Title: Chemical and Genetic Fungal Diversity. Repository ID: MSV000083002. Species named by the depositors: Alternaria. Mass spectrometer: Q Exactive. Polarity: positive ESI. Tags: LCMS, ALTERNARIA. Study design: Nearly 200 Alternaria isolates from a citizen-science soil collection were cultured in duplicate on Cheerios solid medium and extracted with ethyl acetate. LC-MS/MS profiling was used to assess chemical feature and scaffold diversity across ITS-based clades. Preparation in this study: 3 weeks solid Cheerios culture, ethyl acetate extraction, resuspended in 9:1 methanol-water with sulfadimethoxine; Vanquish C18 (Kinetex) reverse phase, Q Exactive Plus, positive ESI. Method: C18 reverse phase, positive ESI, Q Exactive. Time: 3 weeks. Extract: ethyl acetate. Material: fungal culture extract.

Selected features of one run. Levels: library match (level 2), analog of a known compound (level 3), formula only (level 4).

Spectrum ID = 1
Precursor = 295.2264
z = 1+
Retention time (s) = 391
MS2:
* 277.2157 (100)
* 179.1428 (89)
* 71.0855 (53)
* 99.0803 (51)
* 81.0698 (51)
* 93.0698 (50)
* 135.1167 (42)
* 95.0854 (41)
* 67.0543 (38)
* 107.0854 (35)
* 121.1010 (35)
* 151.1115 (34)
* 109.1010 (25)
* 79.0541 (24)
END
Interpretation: Likely formula C18H30O3 ([M+H]+, ion C18H31O3+). (p = 0.90).
Annotated peaks: 277.2157 C18H29O2+ (H2O lost); 179.1428 C12H19O+; 151.1115 C10H15O+; 135.1167 C10H15+; 121.1010 C9H13+; 109.1010 C8H13+; 107.0854 C8H11+; 99.0803 C6H11O+; 95.0854 C7H11+; 93.0698 C7H9+; 81.0698 C6H9+; 79.0541 C6H7+; 71.0855 C5H11+; 67.0543 C5H7+

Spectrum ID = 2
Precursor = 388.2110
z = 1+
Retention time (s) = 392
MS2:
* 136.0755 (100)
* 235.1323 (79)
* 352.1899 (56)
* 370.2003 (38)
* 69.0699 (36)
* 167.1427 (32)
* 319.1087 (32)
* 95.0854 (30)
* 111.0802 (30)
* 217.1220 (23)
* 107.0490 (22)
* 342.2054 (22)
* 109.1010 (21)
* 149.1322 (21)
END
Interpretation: Composition C22H30NO5+; not identified further. (p = 1.00).
Annotated peaks: 370.2003 C22H28NO4+ (H2O lost); 352.1899 C22H26NO3+ (2 H2O lost); 342.2054 C21H28NO3+ (CH2O2 lost); 235.1323 C14H19O3+; 217.1220 C14H17O2+; 167.1427 C11H19O+; 149.1322 C11H17+; 136.0755 C8H10NO+; 111.0802 C7H11O+; 109.1010 C8H13+; 107.0490 C7H7O+; 95.0854 C7H11+; 69.0699 C5H9+

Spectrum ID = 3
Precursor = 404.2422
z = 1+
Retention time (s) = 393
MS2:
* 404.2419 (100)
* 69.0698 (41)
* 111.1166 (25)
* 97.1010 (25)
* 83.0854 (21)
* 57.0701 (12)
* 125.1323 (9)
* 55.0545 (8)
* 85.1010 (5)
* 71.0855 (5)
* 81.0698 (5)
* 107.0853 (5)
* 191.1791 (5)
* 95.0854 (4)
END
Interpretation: Best ion formula, uncertain: C23H34NO5+. (p = 0.76).
Annotated peaks: 404.2419 C23H34NO5+ precursor; 191.1791 C14H23+; 125.1323 C9H17+; 111.1166 C8H15+; 107.0853 C8H11+; 97.1010 C7H13+; 95.0854 C7H11+; 85.1010 C6H13+; 83.0854 C6H11+; 81.0698 C6H9+; 71.0855 C5H11+; 69.0698 C5H9+; 57.0701 C4H9+; 55.0545 C4H7+

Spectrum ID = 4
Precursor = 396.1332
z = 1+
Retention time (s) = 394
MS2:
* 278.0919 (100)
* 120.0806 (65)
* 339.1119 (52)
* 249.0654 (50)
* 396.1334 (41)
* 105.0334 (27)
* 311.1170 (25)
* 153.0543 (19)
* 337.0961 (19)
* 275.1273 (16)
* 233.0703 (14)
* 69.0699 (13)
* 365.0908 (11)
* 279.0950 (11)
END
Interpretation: Formula C24H17N3O3, ion [M+H]+. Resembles 6'-methyl-3-phenylspiro[oxirane-2,7'-quinazolino[3,2-a][1,4]benzodiazepine]-5',13'-dione (CN1C(=O)c2ccccc2-n2c(nc3ccccc3c2=O)C12OC2c1ccccc1) but not peak for peak; possibly an isomer.
Annotated peaks: 396.1334 C24H18N3O3+ precursor; 365.0908 C23H13N2O3+ (CH5N lost); 339.1119 C22H15N2O2+ (C2H3NO lost); 337.0961 C22H13N2O2+ (C2H5NO lost); 311.1170 C21H15N2O+ (C3H3NO2 lost); 278.0919 C16H12N3O2+; 249.0654 C15H9N2O2+; 233.0703 C15H9N2O+; 120.0806 C8H10N+; 105.0334 C7H5O+

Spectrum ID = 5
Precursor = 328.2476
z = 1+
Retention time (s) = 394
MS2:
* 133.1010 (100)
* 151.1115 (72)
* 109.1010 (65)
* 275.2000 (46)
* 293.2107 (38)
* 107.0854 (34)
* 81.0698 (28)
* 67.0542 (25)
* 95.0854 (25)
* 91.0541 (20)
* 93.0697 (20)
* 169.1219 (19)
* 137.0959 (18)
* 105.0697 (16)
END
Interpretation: Composition C18H34NO4+; not identified further. (p = 1.00).
Annotated peaks: 293.2107 C18H29O3+ (H2O + NH3 lost); 275.2000 C18H27O2+ (2 H2O + NH3 lost); 169.1219 C10H17O2+; 151.1115 C10H15O+; 137.0959 C9H13O+; 133.1010 C10H13+; 109.1010 C8H13+; 107.0854 C8H11+; 105.0697 C8H9+; 95.0854 C7H11+; 93.0697 C7H9+; 91.0541 C7H7+; 81.0698 C6H9+; 67.0542 C5H7+

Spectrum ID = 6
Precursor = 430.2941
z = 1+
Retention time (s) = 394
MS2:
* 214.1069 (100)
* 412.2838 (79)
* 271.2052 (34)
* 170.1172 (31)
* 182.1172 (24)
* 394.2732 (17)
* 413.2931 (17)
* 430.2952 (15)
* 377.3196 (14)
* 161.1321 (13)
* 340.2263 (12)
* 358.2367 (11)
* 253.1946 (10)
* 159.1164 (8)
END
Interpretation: [M+H]+ of C26H39NO4; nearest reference CCC(C)c1c(O)c(C(=O)C2C3C(C)CC(C)CC3C=CC2C2(C)OC2C)c(O)n1C, or a close isomer.
Annotated peaks: 430.2952 C26H40NO4+ precursor; 412.2838 C26H38NO3+ (H2O lost); 394.2732 C26H36NO2+ (2 H2O lost); 358.2367 C22H32NO3+ (C4H8O lost); 340.2263 C22H30NO2+ (C4H10O2 lost); 214.1069 C10H16NO4+; 182.1172 C10H16NO2+; 170.1172 C9H16NO2+; 161.1321 C12H17+; 159.1164 C12H15+

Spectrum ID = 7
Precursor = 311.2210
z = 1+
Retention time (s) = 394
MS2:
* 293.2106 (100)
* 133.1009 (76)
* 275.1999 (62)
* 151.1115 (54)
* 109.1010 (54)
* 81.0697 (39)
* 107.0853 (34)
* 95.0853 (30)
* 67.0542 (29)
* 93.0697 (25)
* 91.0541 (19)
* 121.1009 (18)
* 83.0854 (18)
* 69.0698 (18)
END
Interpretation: Composition C18H31O4+; not identified further. (p = 1.00).
Annotated peaks: 293.2106 C18H29O3+ (H2O lost); 275.1999 C18H27O2+ (2 H2O lost); 151.1115 C10H15O+; 133.1009 C10H13+; 121.1009 C9H13+; 109.1010 C8H13+; 107.0853 C8H11+; 95.0853 C7H11+; 93.0697 C7H9+; 91.0541 C7H7+; 83.0854 C6H11+; 81.0697 C6H9+; 69.0698 C5H9+; 67.0542 C5H7+

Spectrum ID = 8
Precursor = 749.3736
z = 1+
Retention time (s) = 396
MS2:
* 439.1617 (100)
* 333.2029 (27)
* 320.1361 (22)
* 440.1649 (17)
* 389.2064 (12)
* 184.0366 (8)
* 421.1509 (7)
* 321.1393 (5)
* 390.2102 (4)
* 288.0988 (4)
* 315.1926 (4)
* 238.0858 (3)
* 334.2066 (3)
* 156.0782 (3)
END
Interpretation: Not annotated.

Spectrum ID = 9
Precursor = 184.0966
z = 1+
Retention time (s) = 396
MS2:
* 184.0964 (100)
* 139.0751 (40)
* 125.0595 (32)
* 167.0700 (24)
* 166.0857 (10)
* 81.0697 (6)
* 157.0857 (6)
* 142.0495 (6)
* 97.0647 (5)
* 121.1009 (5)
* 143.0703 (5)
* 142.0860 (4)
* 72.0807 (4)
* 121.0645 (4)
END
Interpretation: Likely formula C9H13NO3 ([M+H]+, ion C9H14NO3+). (p = 0.92).
Annotated peaks: 184.0964 C9H14NO3+ precursor; 167.0700 C9H11O3+ (NH3 lost); 166.0857 C9H12NO2+ (H2O lost); 157.0857 C8H13O3+ (HCN lost); 143.0703 C7H11O3+ (C2H3N lost); 142.0860 C7H12NO2+ (C2H2O lost); 142.0495 C6H8NO3+ (C3H6 lost); 139.0751 C8H11O2+ (CH3NO lost); 125.0595 C7H9O2+ (C2H5NO lost); 121.0645 C8H9O+ (CH5NO2 lost); 97.0647 C6H9O+ (C3H5NO2 lost); 81.0697 C6H9+; 72.0807 C4H10N+
Structure candidates for C9H13NO3 [M+H]+, most likely first: 0.20 3-Aipta, CC(=O)C1=C(O)C(C(C)C)NC1=O; 0.80 not listed

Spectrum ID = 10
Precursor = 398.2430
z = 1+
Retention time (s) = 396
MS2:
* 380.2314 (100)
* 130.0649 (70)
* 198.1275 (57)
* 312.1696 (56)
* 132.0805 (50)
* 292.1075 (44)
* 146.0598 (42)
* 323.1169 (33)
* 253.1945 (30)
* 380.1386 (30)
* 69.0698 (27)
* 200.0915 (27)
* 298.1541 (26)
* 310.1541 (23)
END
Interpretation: Likely formula C23H31N3O3 ([M+H]+, ion C23H32N3O3+). (p = 0.96).
Annotated peaks: 380.2314 C23H30N3O2+ (H2O lost); 312.1696 C18H22N3O2+ (C5H10O lost); 310.1541 C18H20N3O2+ (C5H12O lost); 298.1541 C17H20N3O2+; 253.1945 C19H25+; 198.1275 C14H16N+; 146.0598 C9H8NO+; 132.0805 C9H10N+; 130.0649 C9H8N+; 69.0698 C5H9+

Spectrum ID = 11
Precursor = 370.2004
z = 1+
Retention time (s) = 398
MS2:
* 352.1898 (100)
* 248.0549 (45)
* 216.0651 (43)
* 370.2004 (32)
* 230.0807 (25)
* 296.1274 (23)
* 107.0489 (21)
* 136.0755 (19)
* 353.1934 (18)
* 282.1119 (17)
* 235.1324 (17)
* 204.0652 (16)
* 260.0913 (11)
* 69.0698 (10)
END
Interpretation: Composition C22H28NO4+; not identified further. (p = 1.00).
Annotated peaks: 370.2004 C22H28NO4+ precursor; 352.1898 C22H26NO3+ (H2O lost); 296.1274 C18H18NO3+ (C4H10O lost); 282.1119 C17H16NO3+ (C5H12O lost); 260.0913 C14H14NO4+; 235.1324 C14H19O3+; 230.0807 C13H12NO3+; 216.0651 C12H10NO3+; 204.0652 C11H10NO3+; 136.0755 C8H10NO+; 107.0489 C7H7O+; 69.0698 C5H9+

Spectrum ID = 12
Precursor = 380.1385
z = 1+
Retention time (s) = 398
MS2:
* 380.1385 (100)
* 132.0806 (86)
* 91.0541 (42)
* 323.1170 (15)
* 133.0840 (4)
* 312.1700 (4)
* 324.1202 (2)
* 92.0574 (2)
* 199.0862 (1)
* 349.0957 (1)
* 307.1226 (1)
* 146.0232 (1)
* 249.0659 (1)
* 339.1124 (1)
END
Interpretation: Composition C24H18N3O2+; not identified further. Class: Pyrimidodiazepines. (p = 0.99).
Annotated peaks: 380.1385 C24H18N3O2+ precursor; 323.1170 C22H15N2O+ (C2H3NO lost); 132.0806 C9H10N+; 91.0541 C7H7+

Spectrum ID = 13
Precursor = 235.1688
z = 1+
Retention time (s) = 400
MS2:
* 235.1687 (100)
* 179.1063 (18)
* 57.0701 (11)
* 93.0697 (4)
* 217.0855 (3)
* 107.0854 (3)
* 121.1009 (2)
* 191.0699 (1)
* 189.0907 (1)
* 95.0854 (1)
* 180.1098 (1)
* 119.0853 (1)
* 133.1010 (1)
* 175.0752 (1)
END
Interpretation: Likely formula C15H22O2 ([M+H]+, ion C15H23O2+). (p = 0.94).
Annotated peaks: 235.1687 C15H23O2+ precursor; 179.1063 C11H15O2+ (C4H8 lost); 133.1010 C10H13+; 121.1009 C9H13+; 119.0853 C9H11+; 107.0854 C8H11+; 95.0854 C7H11+; 93.0697 C7H9+; 57.0701 C4H9+
Structure candidates for C15H22O2 [M+H]+, most likely first: 0.37 3,5-Ditert-butyl-4-hydroxybenzaldehyde, CC(C)(C)c1cc(C=O)cc(C(C)(C)C)c1O; 0.19 3,5-Di-tert-butylsalicylaldehyde, CC(C)(C)c1cc(C=O)c(O)c(C(C)(C)C)c1; 0.04 3,5-Di-tert-butylbenzoic acid, CC(C)(C)c1cc(C(=O)O)cc(C(C)(C)C)c1; 0.40 not listed

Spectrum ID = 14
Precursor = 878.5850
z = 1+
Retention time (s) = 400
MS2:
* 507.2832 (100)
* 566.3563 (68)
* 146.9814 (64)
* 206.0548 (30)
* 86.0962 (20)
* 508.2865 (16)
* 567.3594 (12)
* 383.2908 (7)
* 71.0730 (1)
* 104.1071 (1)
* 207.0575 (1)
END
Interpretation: Not annotated.

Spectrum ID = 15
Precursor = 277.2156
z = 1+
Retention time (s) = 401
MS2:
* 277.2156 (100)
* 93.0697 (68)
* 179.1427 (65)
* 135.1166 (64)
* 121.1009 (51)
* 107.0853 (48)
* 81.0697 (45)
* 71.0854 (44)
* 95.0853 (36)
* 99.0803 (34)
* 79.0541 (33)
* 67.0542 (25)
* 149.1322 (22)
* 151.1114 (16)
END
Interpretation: Composition C18H29O2+; not identified further. Possibly formed in the source. (p = 1.00).
Annotated peaks: 277.2156 C18H29O2+ precursor; 179.1427 C12H19O+ (C6H10O lost); 151.1114 C10H15O+; 149.1322 C11H17+; 135.1166 C10H15+; 121.1009 C9H13+; 107.0853 C8H11+; 99.0803 C6H11O+; 95.0853 C7H11+; 93.0697 C7H9+; 81.0697 C6H9+; 79.0541 C6H7+; 71.0854 C5H11+; 67.0542 C5H7+

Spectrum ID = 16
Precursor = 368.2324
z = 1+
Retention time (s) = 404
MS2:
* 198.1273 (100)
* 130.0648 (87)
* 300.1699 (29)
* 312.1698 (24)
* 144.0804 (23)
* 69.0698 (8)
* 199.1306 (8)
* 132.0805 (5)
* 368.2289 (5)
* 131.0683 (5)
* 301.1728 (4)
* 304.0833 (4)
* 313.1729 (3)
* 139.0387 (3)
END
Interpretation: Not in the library, but it fragments like Tryprostatin B (CC(C)=CCc1[nH]c2ccccc2c1CC1NC(=O)C2CCCN2C1=O) offset by +16.0313 = +CH4. Likely C22H29N3O2, observed as [M+H]+. Treat the relationship as a lead only.
Annotated peaks: 368.2289 C22H30N3O2+ precursor; 312.1698 C18H22N3O2+ (C4H8 lost); 300.1699 C17H22N3O2+ (C5H8 lost); 198.1273 C14H16N+; 130.0648 C9H8N+; 69.0698 C5H9+

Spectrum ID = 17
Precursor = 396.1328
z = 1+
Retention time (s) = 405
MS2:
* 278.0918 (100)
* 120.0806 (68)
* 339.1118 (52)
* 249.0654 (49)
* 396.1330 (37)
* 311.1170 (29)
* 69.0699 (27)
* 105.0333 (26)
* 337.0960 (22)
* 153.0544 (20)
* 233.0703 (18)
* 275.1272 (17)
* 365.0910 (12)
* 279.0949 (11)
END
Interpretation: Formula C24H17N3O3, ion [M+H]+. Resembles 6'-methyl-3-phenylspiro[oxirane-2,7'-quinazolino[3,2-a][1,4]benzodiazepine]-5',13'-dione (CN1C(=O)c2ccccc2-n2c(nc3ccccc3c2=O)C12OC2c1ccccc1) but not peak for peak; possibly an isomer. (Organoheterocyclic compounds / Pyrimidodiazepines).
Annotated peaks: 396.1330 C24H18N3O3+ precursor; 365.0910 C23H13N2O3+ (CH5N lost); 339.1118 C22H15N2O2+ (C2H3NO lost); 337.0960 C22H13N2O2+ (C2H5NO lost); 311.1170 C21H15N2O+ (C3H3NO2 lost); 278.0918 C16H12N3O2+; 249.0654 C15H9N2O2+; 233.0703 C15H9N2O+; 120.0806 C8H10N+; 105.0333 C7H5O+

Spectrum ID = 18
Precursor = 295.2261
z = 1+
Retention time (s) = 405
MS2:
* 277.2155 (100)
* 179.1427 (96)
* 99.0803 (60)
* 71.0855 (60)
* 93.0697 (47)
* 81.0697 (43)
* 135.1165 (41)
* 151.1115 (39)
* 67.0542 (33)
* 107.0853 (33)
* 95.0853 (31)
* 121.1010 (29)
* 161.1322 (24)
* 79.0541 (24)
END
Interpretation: Composition C18H31O3+; not identified further. (p = 1.00).
Annotated peaks: 277.2155 C18H29O2+ (H2O lost); 179.1427 C12H19O+; 161.1322 C12H17+; 151.1115 C10H15O+; 135.1165 C10H15+; 121.1010 C9H13+; 107.0853 C8H11+; 99.0803 C6H11O+; 95.0853 C7H11+; 93.0697 C7H9+; 81.0697 C6H9+; 79.0541 C6H7+; 71.0855 C5H11+; 67.0542 C5H7+

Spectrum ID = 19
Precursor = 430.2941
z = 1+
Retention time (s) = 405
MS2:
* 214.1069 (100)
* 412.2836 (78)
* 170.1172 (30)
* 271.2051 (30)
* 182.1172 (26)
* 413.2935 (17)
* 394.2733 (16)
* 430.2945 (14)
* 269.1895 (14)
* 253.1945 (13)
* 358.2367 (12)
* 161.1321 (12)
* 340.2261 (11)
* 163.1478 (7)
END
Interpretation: Level 2: C26H39NO4 | [M+H]+ | CCC(C)c1c(O)c(C(=O)C2C3C(C)CC(C)CC3C=CC2C2(C)OC2C)c(O)n1C.
Annotated peaks: 430.2945 C26H40NO4+ precursor; 412.2836 C26H38NO3+ (H2O lost); 394.2733 C26H36NO2+ (2 H2O lost); 358.2367 C22H32NO3+ (C4H8O lost); 340.2261 C22H30NO2+ (C4H10O2 lost); 214.1069 C10H16NO4+; 182.1172 C10H16NO2+; 170.1172 C9H16NO2+; 163.1478 C12H19+; 161.1321 C12H17+

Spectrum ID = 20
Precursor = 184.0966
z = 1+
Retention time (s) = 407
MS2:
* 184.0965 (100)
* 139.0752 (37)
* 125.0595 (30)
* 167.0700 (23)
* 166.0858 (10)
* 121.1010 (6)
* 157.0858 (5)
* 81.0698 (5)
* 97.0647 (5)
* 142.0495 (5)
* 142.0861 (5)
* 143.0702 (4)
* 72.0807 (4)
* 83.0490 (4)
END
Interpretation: Likely formula C9H13NO3 ([M+H]+, ion C9H14NO3+). (p = 0.91).
Annotated peaks: 184.0965 C9H14NO3+ precursor; 167.0700 C9H11O3+ (NH3 lost); 166.0858 C9H12NO2+ (H2O lost); 157.0858 C8H13O3+ (HCN lost); 143.0702 C7H11O3+ (C2H3N lost); 142.0861 C7H12NO2+ (C2H2O lost); 142.0495 C6H8NO3+ (C3H6 lost); 139.0752 C8H11O2+ (CH3NO lost); 125.0595 C7H9O2+ (C2H5NO lost); 97.0647 C6H9O+ (C3H5NO2 lost); 83.0490 C5H7O+; 81.0698 C6H9+; 72.0807 C4H10N+
Structure candidates for C9H13NO3 [M+H]+, most likely first: 0.15 3-Aipta, CC(=O)C1=C(O)C(C(C)C)NC1=O; 0.85 not listed

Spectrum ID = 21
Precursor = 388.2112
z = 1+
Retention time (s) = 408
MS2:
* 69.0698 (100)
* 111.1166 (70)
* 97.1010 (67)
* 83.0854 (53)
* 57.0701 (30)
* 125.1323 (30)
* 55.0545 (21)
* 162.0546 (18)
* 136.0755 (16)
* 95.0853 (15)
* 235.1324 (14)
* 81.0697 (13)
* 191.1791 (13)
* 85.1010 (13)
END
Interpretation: Composition C22H30NO5+; not identified further. (p = 0.96).
Annotated peaks: 235.1324 C14H19O3+; 191.1791 C14H23+; 162.0546 C9H8NO2+; 136.0755 C8H10NO+; 125.1323 C9H17+; 111.1166 C8H15+; 97.1010 C7H13+; 95.0853 C7H11+; 85.1010 C6H13+; 83.0854 C6H11+; 81.0697 C6H9+; 69.0698 C5H9+; 57.0701 C4H9+; 55.0545 C4H7+

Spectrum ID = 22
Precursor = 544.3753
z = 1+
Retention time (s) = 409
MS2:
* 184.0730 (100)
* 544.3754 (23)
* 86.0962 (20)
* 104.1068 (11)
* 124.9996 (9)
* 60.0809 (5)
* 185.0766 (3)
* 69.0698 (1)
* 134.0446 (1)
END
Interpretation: Composition C29H55NO6P+; not identified further. (p = 0.97).
Annotated peaks: 544.3754 C29H55NO6P+ precursor; 184.0730 C5H15NO4P+; 124.9996 C2H6O4P+; 104.1068 C5H14NO+; 86.0962 C5H12N+; 60.0809 C3H10N+
Structure candidates for C29H55NO6P [M]+, most likely first: 0.11 CC1CC=CCCC=CCCCCCCCCCCCCC(OP(=O)(O)OCC[N+](C)(C)C)CC(=O)O1; 0.89 not listed

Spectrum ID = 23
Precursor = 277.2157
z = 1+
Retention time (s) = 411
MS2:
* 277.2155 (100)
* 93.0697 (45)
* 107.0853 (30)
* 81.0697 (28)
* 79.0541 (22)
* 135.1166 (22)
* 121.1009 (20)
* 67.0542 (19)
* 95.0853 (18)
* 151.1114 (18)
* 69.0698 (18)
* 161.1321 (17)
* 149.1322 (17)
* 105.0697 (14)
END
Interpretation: Composition C18H29O2+; not identified further. (p = 1.00).
Annotated peaks: 277.2155 C18H29O2+ precursor; 161.1321 C12H17+; 151.1114 C10H15O+; 149.1322 C11H17+; 135.1166 C10H15+; 121.1009 C9H13+; 107.0853 C8H11+; 105.0697 C8H9+; 95.0853 C7H11+; 93.0697 C7H9+; 81.0697 C6H9+; 79.0541 C6H7+; 69.0698 C5H9+; 67.0542 C5H7+

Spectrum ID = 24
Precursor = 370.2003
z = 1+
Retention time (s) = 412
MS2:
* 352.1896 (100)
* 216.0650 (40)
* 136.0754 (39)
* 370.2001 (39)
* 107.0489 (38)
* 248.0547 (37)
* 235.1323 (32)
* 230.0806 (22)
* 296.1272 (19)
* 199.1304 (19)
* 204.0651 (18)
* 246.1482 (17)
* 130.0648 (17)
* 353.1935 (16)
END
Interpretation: Composition C22H28NO4+; not identified further. (p = 1.00).
Annotated peaks: 370.2001 C22H28NO4+ precursor; 352.1896 C22H26NO3+ (H2O lost); 296.1272 C18H18NO3+ (C4H10O lost); 246.1482 C15H20NO2+; 235.1323 C14H19O3+; 230.0806 C13H12NO3+; 216.0650 C12H10NO3+; 204.0651 C11H10NO3+; 136.0754 C8H10NO+; 130.0648 C9H8N+; 107.0489 C7H7O+

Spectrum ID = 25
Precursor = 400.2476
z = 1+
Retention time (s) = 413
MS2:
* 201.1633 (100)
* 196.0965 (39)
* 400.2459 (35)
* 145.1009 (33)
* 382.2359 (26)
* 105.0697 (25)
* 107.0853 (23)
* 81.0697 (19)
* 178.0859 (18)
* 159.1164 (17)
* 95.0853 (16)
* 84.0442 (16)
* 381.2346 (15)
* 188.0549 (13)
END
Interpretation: Formula C24H33NO4, ion [M+H]+. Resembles Altersetin (CC=CC=CC1C=CC2CC(C)CCC2C1(C)C(O)=C1C(=O)C(C(C)O)N=C1O) but not peak for peak; possibly an isomer. The spectrum does not separate it from CC=CC=CC1C=CC2CC(C)CCC2C1(C)C(=O)c1c(O)[nH]c(C(C)O)c1O.
Annotated peaks: 400.2459 C24H34NO4+ precursor; 382.2359 C24H32NO3+ (H2O lost); 201.1633 C15H21+; 196.0965 C10H14NO3+; 178.0859 C10H12NO2+; 159.1164 C12H15+; 145.1009 C11H13+; 107.0853 C8H11+; 105.0697 C8H9+; 95.0853 C7H11+; 84.0442 C4H6NO+; 81.0697 C6H9+

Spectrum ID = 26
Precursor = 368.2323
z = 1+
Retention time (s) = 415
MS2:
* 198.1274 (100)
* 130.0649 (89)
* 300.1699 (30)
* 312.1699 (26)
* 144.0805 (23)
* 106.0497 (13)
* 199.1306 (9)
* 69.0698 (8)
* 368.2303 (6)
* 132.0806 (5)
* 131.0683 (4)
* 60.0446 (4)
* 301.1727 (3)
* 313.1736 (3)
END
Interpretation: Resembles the [M+H]+ spectrum of Tryprostatin B (CC(C)=CCc1[nH]c2ccccc2c1CC1NC(=O)C2CCCN2C1=O, m/z 352.2020); the precursor differs by +CH4. That gives C22H29N3O2 ([M+H]+). The scaffold is a hypothesis.
Annotated peaks: 368.2303 C22H30N3O2+ precursor; 312.1699 C18H22N3O2+ (C4H8 lost); 300.1699 C17H22N3O2+ (C5H8 lost); 198.1274 C14H16N+; 130.0649 C9H8N+; 69.0698 C5H9+

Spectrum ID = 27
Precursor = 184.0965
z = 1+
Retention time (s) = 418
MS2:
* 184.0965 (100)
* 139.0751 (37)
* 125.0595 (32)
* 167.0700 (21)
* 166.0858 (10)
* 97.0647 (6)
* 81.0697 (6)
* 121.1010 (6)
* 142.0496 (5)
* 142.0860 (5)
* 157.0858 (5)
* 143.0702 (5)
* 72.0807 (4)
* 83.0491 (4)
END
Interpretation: Likely formula C9H13NO3 ([M+H]+, ion C9H14NO3+). (p = 0.92).
Annotated peaks: 184.0965 C9H14NO3+ precursor; 167.0700 C9H11O3+ (NH3 lost); 166.0858 C9H12NO2+ (H2O lost); 157.0858 C8H13O3+ (HCN lost); 143.0702 C7H11O3+ (C2H3N lost); 142.0860 C7H12NO2+ (C2H2O lost); 142.0496 C6H8NO3+ (C3H6 lost); 139.0751 C8H11O2+ (CH3NO lost); 125.0595 C7H9O2+ (C2H5NO lost); 97.0647 C6H9O+ (C3H5NO2 lost); 83.0491 C5H7O+; 81.0697 C6H9+; 72.0807 C4H10N+
Structure candidates for C9H13NO3 [M+H]+, most likely first: 0.20 3-Aipta, CC(=O)C1=C(O)C(C(C)C)NC1=O; 0.80 not listed

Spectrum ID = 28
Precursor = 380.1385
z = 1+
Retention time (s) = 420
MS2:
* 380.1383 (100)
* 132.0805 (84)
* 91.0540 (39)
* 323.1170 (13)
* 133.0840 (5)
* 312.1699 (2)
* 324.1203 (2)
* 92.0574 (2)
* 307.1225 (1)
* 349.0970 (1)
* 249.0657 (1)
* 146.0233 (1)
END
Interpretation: Composition C24H18N3O2+; not identified further. Class: Pyrimidodiazepines. (p = 0.99).
Annotated peaks: 380.1383 C24H18N3O2+ precursor; 323.1170 C22H15N2O+ (C2H3NO lost); 132.0805 C9H10N+; 91.0540 C7H7+

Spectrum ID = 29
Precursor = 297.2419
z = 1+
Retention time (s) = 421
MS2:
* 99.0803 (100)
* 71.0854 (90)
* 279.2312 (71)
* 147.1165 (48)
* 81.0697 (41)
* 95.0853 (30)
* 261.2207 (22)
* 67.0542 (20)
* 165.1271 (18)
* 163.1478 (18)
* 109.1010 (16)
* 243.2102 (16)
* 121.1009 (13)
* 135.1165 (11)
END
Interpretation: Composition C18H33O3+; not identified further. (p = 1.00).
Annotated peaks: 279.2312 C18H31O2+ (H2O lost); 261.2207 C18H29O+ (2 H2O lost); 243.2102 C18H27+ (3 H2O lost); 165.1271 C11H17O+; 163.1478 C12H19+; 147.1165 C11H15+; 135.1165 C10H15+; 121.1009 C9H13+; 109.1010 C8H13+; 99.0803 C6H11O+; 95.0853 C7H11+; 81.0697 C6H9+; 71.0854 C5H11+; 67.0542 C5H7+

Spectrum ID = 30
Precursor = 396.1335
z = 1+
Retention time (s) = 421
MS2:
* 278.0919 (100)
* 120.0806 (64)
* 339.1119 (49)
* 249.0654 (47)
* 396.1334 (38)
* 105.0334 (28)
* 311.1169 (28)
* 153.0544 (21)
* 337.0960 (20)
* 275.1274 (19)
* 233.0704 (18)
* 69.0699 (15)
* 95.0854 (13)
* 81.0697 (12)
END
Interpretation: Formula C24H17N3O3, ion [M+H]+. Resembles 6'-methyl-3-phenylspiro[oxirane-2,7'-quinazolino[3,2-a][1,4]benzodiazepine]-5',13'-dione (CN1C(=O)c2ccccc2-n2c(nc3ccccc3c2=O)C12OC2c1ccccc1) but not peak for peak; possibly an isomer.
Annotated peaks: 396.1334 C24H18N3O3+ precursor; 339.1119 C22H15N2O2+ (C2H3NO lost); 337.0960 C22H13N2O2+ (C2H5NO lost); 311.1169 C21H15N2O+ (C3H3NO2 lost); 278.0919 C16H12N3O2+; 249.0654 C15H9N2O2+; 233.0704 C15H9N2O+; 120.0806 C8H10N+; 105.0334 C7H5O+

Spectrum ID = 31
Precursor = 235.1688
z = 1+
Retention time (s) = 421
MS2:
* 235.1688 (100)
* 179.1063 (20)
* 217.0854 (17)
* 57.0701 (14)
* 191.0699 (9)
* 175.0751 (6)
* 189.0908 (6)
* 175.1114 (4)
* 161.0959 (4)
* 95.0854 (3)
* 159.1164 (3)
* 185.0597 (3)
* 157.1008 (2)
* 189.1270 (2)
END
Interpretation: Likely formula C15H22O2 ([M+H]+, ion C15H23O2+). (p = 0.96).
Annotated peaks: 235.1688 C15H23O2+ precursor; 189.1270 C13H17O+ (C2H6O lost); 179.1063 C11H15O2+ (C4H8 lost); 175.1114 C12H15O+ (C3H8O lost); 161.0959 C11H13O+ (C4H10O lost); 159.1164 C12H15+ (C3H8O2 lost); 157.1008 C12H13+ (C3H10O2 lost); 95.0854 C7H11+; 57.0701 C4H9+
Structure candidates for C15H22O2 [M+H]+, most likely first: 0.38 3,5-Ditert-butyl-4-hydroxybenzaldehyde, CC(C)(C)c1cc(C=O)cc(C(C)(C)C)c1O; 0.19 3,5-Di-tert-butylsalicylaldehyde, CC(C)(C)c1cc(C=O)c(O)c(C(C)(C)C)c1; 0.04 3,5-Di-tert-butylbenzoic acid, CC(C)(C)c1cc(C(=O)O)cc(C(C)(C)C)c1; 0.39 not listed

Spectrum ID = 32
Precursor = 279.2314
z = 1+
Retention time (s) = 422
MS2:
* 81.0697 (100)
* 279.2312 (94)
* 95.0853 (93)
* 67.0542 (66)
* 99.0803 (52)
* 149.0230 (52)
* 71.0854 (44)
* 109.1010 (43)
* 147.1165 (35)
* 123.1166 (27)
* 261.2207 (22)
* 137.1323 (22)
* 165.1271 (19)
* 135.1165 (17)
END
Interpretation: Composition C18H31O2+; not identified further. (p = 1.00).
Annotated peaks: 279.2312 C18H31O2+ precursor; 261.2207 C18H29O+ (H2O lost); 165.1271 C11H17O+; 147.1165 C11H15+; 137.1323 C10H17+; 135.1165 C10H15+; 123.1166 C9H15+; 109.1010 C8H13+; 99.0803 C6H11O+; 95.0853 C7H11+; 81.0697 C6H9+; 71.0854 C5H11+; 67.0542 C5H7+

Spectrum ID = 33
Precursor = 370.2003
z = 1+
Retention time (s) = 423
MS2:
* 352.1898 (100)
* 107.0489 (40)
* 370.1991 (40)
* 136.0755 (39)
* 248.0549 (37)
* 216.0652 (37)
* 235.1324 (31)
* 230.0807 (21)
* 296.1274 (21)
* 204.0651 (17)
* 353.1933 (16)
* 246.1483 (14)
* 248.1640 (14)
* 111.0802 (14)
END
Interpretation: Composition C22H28NO4+; not identified further. (p = 1.00).
Annotated peaks: 370.1991 C22H28NO4+ precursor; 352.1898 C22H26NO3+ (H2O lost); 296.1274 C18H18NO3+ (C4H10O lost); 248.1640 C15H22NO2+; 246.1483 C15H20NO2+; 235.1324 C14H19O3+; 230.0807 C13H12NO3+; 216.0652 C12H10NO3+; 204.0651 C11H10NO3+; 136.0755 C8H10NO+; 111.0802 C7H11O+; 107.0489 C7H7O+
